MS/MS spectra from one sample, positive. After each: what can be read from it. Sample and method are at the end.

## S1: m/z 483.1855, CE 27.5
- 69.0706 | 231 "C5H9+"
- 70.0658 | 104
- 79.0549 | 166 "C6H7+"
- 97.0652 | 422 "C6H9O+"
- 111.0805 | 62 "C7H11O+"
- 123.0443 | 54 "C7H7O2+"
- 135.0442 | 50 "C8H7O2+"
- 139.0391 | 51 "C7H7O3+"
- 161.0235 | 78 "C9H5O3+"
- 163.0388 | 340 "C9H7O3+"
- 169.0497 | 106 "C8H9O4+"
- 173.0232 | 683
- 177.0546 | 110 "C10H9O3+"
- 189.0905 | 61 "C12H13O2+"
- 191.0338 | 86 "C10H7O4+"
- 207.1009 | 66 "C12H15O3+"
- 215.0701 | 693 "C13H11O3+"
- 220.0730 | 79
- 235.0962 | 987 "C13H15O4+"
- 241.0858 | 353 "C15H13O3+"
- 245.0439 | 167 "C13H9O5+"
- 253.1066 | 53 "C13H17O5+"
- 259.0962 | 659 "C15H15O4+"
- 273.0403 | 78
- 273.1117 | 999 "C16H17O4+"
- 287.0551 | 71
- 291.1234 | 67 "C16H19O5+"
- 465.1171 | 63
Annotation?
Formula C23H30O11 ([M+H]+), rings plus double bonds: 9. No structure assigned.

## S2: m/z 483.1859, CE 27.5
- 57.0342 | 45 "C3H5O+"
- 67.0549 | 44 "C5H7+"
- 69.0706 | 160 "C5H9+"
- 70.0658 | 48
- 79.0548 | 111 "C6H7+"
- 81.0704 | 46 "C6H9+"
- 97.0652 | 575 "C6H9O+"
- 135.0441 | 71 "C8H7O2+"
- 145.0283 | 45 "C9H5O2+"
- 159.0439 | 56 "C10H7O2+"
- 161.0233 | 211 "C9H5O3+"
- 163.0388 | 375 "C9H7O3+"
- 173.0232 | 664
- 177.0548 | 45 "C10H9O3+"
- 191.0337 | 87 "C10H7O4+"
- 215.0700 | 999 "C13H11O3+"
- 233.0795 | 49
- 241.0858 | 146 "C15H13O3+"
- 259.0963 | 350 "C15H15O4+"
- 273.1117 | 298 "C16H17O4+"
- 286.1739 | 55
- 291.1223 | 847 "C16H19O5+"
- 483.1842 | 49 "C23H31O11+ precursor"
What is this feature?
C23H31O11+; most likely C23H30O11 as [M+H]+. No structure assigned. (p = 0.92).

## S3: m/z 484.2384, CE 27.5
- 69.0342 | 153 "C4H5O+"
- 79.0548 | 116 "C6H7+"
- 81.0705 | 175 "C6H9+"
- 83.0497 | 154 "C5H7O+"
- 93.0704 | 255 "C7H9+"
- 95.0495 | 144 "C6H7O+"
- 95.0860 | 176 "C7H11+"
- 97.0654 | 136 "C6H9O+"
- 105.0701 | 128 "C8H9+"
- 107.0858 | 195 "C8H11+"
- 109.0651 | 361 "C7H9O+"
- 113.0601 | 145 "C6H9O2+"
- 125.0594 | 136 "C7H9O2+"
- 135.1166 | 106 "C10H15+"
- 145.1009 | 195 "C11H13+"
- 159.1163 | 177 "C12H15+"
- 163.1115 | 251 "C11H15O+"
- 177.1268 | 141 "C12H17O+"
- 181.1219 | 177 "C11H17O2+"
- 187.1116 | 233 "C13H15O+"
- 205.1220 | 375 "C13H17O2+"
- 223.1327 | 860 "C13H19O3+"
- 241.1434 | 999 "C13H21O4+"
- 251.1271 | 208 "C14H19O4+"
- 259.1525 | 122
- 269.1385 | 533
- 287.1486 | 232 "C14H23O6+"
- 305.1593 | 236 "C14H25O7+"
Which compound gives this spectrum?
C20H38NO12+; most likely C20H34O12 as [M+NH4]+. No structure assigned. (p = 0.97).

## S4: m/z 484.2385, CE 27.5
- 69.0342 | 202 "C4H5O+"
- 81.0704 | 254 "C6H9+"
- 83.0497 | 190 "C5H7O+"
- 85.0289 | 247 "C4H5O2+"
- 93.0703 | 335 "C7H9+"
- 95.0496 | 157 "C6H7O+"
- 95.0860 | 185 "C7H11+"
- 97.0651 | 152 "C6H9O+"
- 105.0701 | 184 "C8H9+"
- 107.0858 | 201 "C8H11+"
- 109.0650 | 461 "C7H9O+"
- 127.0389 | 151 "C6H7O3+"
- 135.1167 | 167 "C10H15+"
- 145.1013 | 227 "C11H13+"
- 159.1172 | 195 "C12H15+"
- 163.1118 | 257 "C11H15O+"
- 179.0336 | 296 "C9H7O4+"
- 181.1217 | 201 "C11H17O2+"
- 184.0727 | 178 "C9H12O4+•"
- 187.1114 | 225 "C13H15O+"
- 205.1220 | 330 "C13H17O2+"
- 223.1325 | 999 "C13H19O3+"
- 241.1433 | 996 "C13H21O4+"
- 251.1274 | 263 "C14H19O4+"
- 259.1533 | 164 "C13H23O5+"
- 269.1382 | 616
- 287.1485 | 246 "C14H23O6+"
- 305.1595 | 224 "C14H25O7+"
What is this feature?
C20H38NO12+; most likely C20H34O12 as [M+NH4]+. No structure assigned. (p = 0.97).

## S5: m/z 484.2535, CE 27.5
- 69.0341 | 150 "C4H5O+"
- 69.0705 | 152 "C5H9+"
- 85.0288 | 419 "C4H5O2+"
- 97.0287 | 151 "C5H5O2+"
- 107.0493 | 140 "C7H7O+"
- 111.1170 | 247 "C8H15+"
- 115.0389 | 103 "C5H7O3+"
- 121.0647 | 86 "C8H9O+"
- 123.1169 | 89 "C9H15+"
- 127.0389 | 76 "C6H7O3+"
- 133.0493 | 100 "C5H9O4+"
- 135.0439 | 468 "C8H7O2+"
- 137.0595 | 219 "C8H9O2+"
- 145.0491 | 81 "C6H9O4+"
- 149.0594 | 260 "C9H9O2+"
- 153.0542 | 72 "C8H9O3+"
- 163.0387 | 516 "C9H7O3+"
- 163.0749 | 112 "C10H11O2+"
- 175.0752 | 177 "C11H11O2+"
- 177.0544 | 371 "C10H9O3+"
- 177.0905 | 134 "C11H13O2+"
- 181.0493 | 291 "C9H9O4+"
- 189.0907 | 83 "C12H13O2+"
- 195.0649 | 145 "C10H11O4+"
- 203.1064 | 111 "C13H15O2+"
- 221.0802 | 168 "C12H13O4+"
- 259.1689 | 999 "C17H23O2+"
- 287.1634 | 136 "C18H23O3+"
Identity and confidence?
C24H38NO9+; most likely C24H34O9 as [M+NH4]+. No structure assigned. (p = 0.95).

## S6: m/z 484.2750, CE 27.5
- 55.0186 | 40 "C3H3O+"
- 57.0343 | 60 "C3H5O+"
- 69.0342 | 110 "C4H5O+"
- 69.0706 | 45 "C5H9+"
- 71.0862 | 468 "C5H11+"
- 73.0291 | 149 "C3H5O2+"
- 85.0289 | 200 "C4H5O2+"
- 97.0288 | 150 "C5H5O2+"
- 99.0808 | 999 "C6H11O+"
- 115.0392 | 71 "C5H7O3+"
- 127.0390 | 70 "C6H7O3+"
- 129.1274 | 118 "C8H17O+"
- 133.0496 | 89 "C5H9O4+"
- 145.0495 | 82 "C6H9O4+"
- 147.0439 | 74 "C9H7O2+"
- 173.1536 | 930 "C10H21O2+"
- 184.0730 | 50
Which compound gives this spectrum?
C21H42NO11+; most likely C21H38O11 as [M+NH4]+. No structure assigned. Likely class: Fatty Acyls. (p = 0.97).

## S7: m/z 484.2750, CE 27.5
- 55.0186 | 40 "C3H3O+"
- 57.0343 | 60 "C3H5O+"
- 69.0342 | 110 "C4H5O+"
- 69.0706 | 45 "C5H9+"
- 71.0862 | 468 "C5H11+"
- 73.0291 | 149 "C3H5O2+"
- 85.0289 | 200 "C4H5O2+"
- 97.0288 | 150 "C5H5O2+"
- 99.0808 | 999 "C6H11O+"
- 115.0392 | 71 "C5H7O3+"
- 127.0390 | 70 "C6H7O3+"
- 129.1274 | 118 "C8H17O+"
- 133.0496 | 89 "C5H9O4+"
- 145.0495 | 82 "C6H9O4+"
- 147.0439 | 74 "C9H7O2+"
- 173.1536 | 930 "C10H21O2+"
- 184.0730 | 50
Identity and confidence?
C21H42NO11+; most likely C21H38O11 as [M+NH4]+. No structure assigned. (p = 0.97).

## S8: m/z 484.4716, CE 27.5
- 55.0549 | 18 "C4H7+"
- 57.0707 | 143 "C4H9+"
- 67.0550 | 27 "C5H7+"
- 69.0705 | 43 "C5H9+"
- 70.0658 | 125
- 71.0862 | 73 "C5H11+"
- 81.0703 | 20 "C6H9+"
- 85.1019 | 24 "C6H13+"
- 88.0762 | 159
- 95.0860 | 30 "C7H11+"
- 102.0917 | 108
- 200.2006 | 262 "C12H26NO+"
- 203.0696 | 35
- 218.2114 | 25 "C12H28NO2+"
- 221.0796 | 22
- 228.2319 | 174 "C14H30NO+"
- 255.2318 | 19 "C16H31O2+"
- 277.1425 | 22
- 278.1460 | 23
- 283.2628 | 159 "C18H35O2+"
- 311.2939 | 250 "C20H39O2+"
- 324.1666 | 21
- 342.1786 | 20
- 343.1897 | 33
- 361.2014 | 25
- 398.2420 | 23
- 416.2509 | 20
- 484.4720 | 999 "C30H62NO3+ precursor"
Best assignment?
Composition C30H62NO3+; not identified further. (p = 0.97).

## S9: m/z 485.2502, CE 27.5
- 70.1036 | 22
- 105.0338 | 17 "C7H5O+"
- 123.0419 | 9 "C5H8NaO2+"
- 180.0753 | 18
- 207.0620 | 32
- 245.1505 | 6 "C14H22NaO2+"
- 249.1460 | 13 "C13H22NaO3+"
- 271.1309 | 6 "C15H20NaO3+"
- 283.1309 | 19 "C16H20NaO3+"
- 284.1384 | 10 "C16H21NaO3+•"
- 288.1335 | 10 "C15H21NaO4+•"
- 296.1377 | 7 "C17H21NaO3+•"
- 301.1411 | 10 "C16H22NaO4+"
- 304.1282 | 6
- 315.1202 | 9 "C16H20NaO5+"
- 336.1703 | 9 "C20H25NaO3+•"
- 337.1768 | 16 "C20H26NaO3+"
- 354.1793 | 59 "C20H27NaO4+•"
- 355.1877 | 64 "C20H28NaO4+"
- 357.2052 | 6
- 372.1910 | 10 "C20H29NaO5+•"
- 380.1929 | 6
- 381.1953 | 11
- 399.1770 | 64 "C21H28NaO6+ loss of C5H10O"
- 417.1897 | 9 "C21H30NaO7+ loss of C5H8"
- 423.2505 | 24 "C25H36NaO4+ loss of CH2O3"
- 441.2609 | 40 "C25H38NaO5+ loss of CO2"
- 485.2505 | 999 "C26H38NaO7+ precursor"
Annotation?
C26H38NaO7+; most likely C26H38O7 as [M+Na]+. No structure assigned. (p = 0.97).

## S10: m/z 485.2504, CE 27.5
- 71.0053 | 7
- 89.0601 | 7
- 123.0418 | 7 "C5H8NaO2+"
- 180.0757 | 12
- 204.0751 | 8
- 206.0549 | 11 "C9H11NaO4+•"
- 207.0629 | 40 "C9H12NaO4+"
- 217.0838 | 5 "C11H14NaO3+"
- 227.1396 | 6
- 245.1527 | 8
- 249.1455 | 18 "C13H22NaO3+"
- 271.1299 | 8 "C15H20NaO3+"
- 283.1311 | 15 "C16H20NaO3+"
- 284.1372 | 5
- 296.1385 | 14 "C17H21NaO3+•"
- 301.1409 | 24 "C16H22NaO4+"
- 313.2136 | 5 "C19H30NaO2+"
- 315.1204 | 9 "C16H20NaO5+"
- 337.1781 | 6 "C20H26NaO3+"
- 354.1797 | 50 "C20H27NaO4+•"
- 355.1877 | 100 "C20H28NaO4+"
- 372.1905 | 10 "C20H29NaO5+•"
- 373.1992 | 6 "C20H30NaO5+"
- 399.1781 | 24 "C21H28NaO6+ loss of C5H10O"
- 423.2504 | 13 "C25H36NaO4+ loss of CH2O3"
- 441.2599 | 77 "C25H38NaO5+ loss of CO2"
- 467.2410 | 16 "C26H36NaO6+ loss of H2O"
- 485.2506 | 999 "C26H38NaO7+ precursor"
Annotation?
C26H38NaO7+; most likely C26H38O7 as [M+Na]+. No structure assigned. (p = 0.98).

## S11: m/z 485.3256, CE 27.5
- 69.0706 | 113 "C5H9+"
- 81.0704 | 79 "C6H9+"
- 107.0859 | 64 "C8H11+"
- 123.1169 | 272 "C9H15+"
- 135.0440 | 92 "C8H7O2+"
- 135.0804 | 104 "C9H11O+"
- 135.1171 | 85 "C10H15+"
- 147.0803 | 64 "C10H11O+"
- 151.0389 | 86 "C8H7O3+"
- 161.0594 | 139 "C10H9O2+"
- 163.0390 | 384 "C9H7O3+"
- 175.0752 | 188 "C11H11O2+"
- 181.0491 | 214 "C9H9O4+"
- 191.0705 | 59 "C11H11O3+"
- 203.0701 | 999 "C12H11O3+"
- 219.1014 | 996 "C13H15O3+"
- 221.0807 | 752 "C12H13O4+"
- 259.1335 | 94 "C16H19O3+"
- 275.1640 | 240 "C17H23O3+"
- 277.1432 | 589 "C16H21O4+"
- 285.1483 | 207 "C18H21O3+"
- 341.2105 | 490 "C22H29O3+"
- 343.1898 | 964 "C21H27O4+"
- 345.2054 | 143 "C21H29O4+"
- 359.2209 | 89 "C22H31O4+"
- 361.2004 | 159 "C21H29O5+"
- 399.2530 | 67 "C25H35O4+ loss of C5H10O"
- 411.2531 | 89 "C26H35O4+ loss of C4H10O"
What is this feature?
Composition C30H45O5+; not identified further. (p = 1.00).

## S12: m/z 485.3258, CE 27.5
- 69.0707 | 205 "C5H9+"
- 93.0704 | 110 "C7H9+"
- 95.0859 | 101 "C7H11+"
- 107.0860 | 92 "C8H11+"
- 109.1016 | 96 "C8H13+"
- 123.1169 | 120 "C9H15+"
- 135.1168 | 114 "C10H15+"
- 151.0389 | 230 "C8H7O3+"
- 163.0390 | 104 "C9H7O3+"
- 175.0753 | 145 "C11H11O2+"
- 177.0547 | 91 "C10H9O3+"
- 191.0701 | 111 "C11H11O3+"
- 203.0701 | 417 "C12H11O3+"
- 207.1019 | 97 "C12H15O3+"
- 217.0858 | 171 "C13H13O3+"
- 219.1011 | 248 "C13H15O3+"
- 221.0809 | 175 "C12H13O4+"
- 229.0861 | 101 "C14H13O3+"
- 235.0967 | 84 "C13H15O4+"
- 277.1428 | 139 "C16H21O4+"
- 285.1482 | 182 "C18H21O3+"
- 291.1590 | 84 "C17H23O4+"
- 325.1788 | 193
- 341.2113 | 322 "C22H29O3+"
- 343.1900 | 892 "C21H27O4+"
- 359.2213 | 408 "C22H31O4+"
- 361.2005 | 999 "C21H29O5+"
- 399.2535 | 139 "C25H35O4+ loss of C5H10O"
What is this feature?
C30H45O5+; most likely C30H44O5 as [M+H]+. No structure assigned. (p = 0.93).

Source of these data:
Organism listed for the study: Hypericum longistylum
Mass spectrometer: Q Exactive
Dataset: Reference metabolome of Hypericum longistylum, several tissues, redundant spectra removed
